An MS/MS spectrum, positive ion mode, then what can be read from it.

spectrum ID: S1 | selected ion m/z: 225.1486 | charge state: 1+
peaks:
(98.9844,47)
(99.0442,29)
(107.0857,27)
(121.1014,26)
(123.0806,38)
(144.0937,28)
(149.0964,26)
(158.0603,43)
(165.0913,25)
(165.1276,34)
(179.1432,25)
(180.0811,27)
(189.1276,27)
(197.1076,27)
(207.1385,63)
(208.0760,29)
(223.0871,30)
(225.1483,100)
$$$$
Composition C13H21O3+; not identified further. tR 15.4 min.

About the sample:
Acquired on: Q Exactive HF
Preparation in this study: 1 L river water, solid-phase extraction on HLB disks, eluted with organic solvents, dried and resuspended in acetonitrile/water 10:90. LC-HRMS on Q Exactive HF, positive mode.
Material: river surface water
Method: LC-HRMS Q Exactive HF, positive mode
Extract: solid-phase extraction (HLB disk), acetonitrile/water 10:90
Setting: river, Luxembourg monitoring
Project: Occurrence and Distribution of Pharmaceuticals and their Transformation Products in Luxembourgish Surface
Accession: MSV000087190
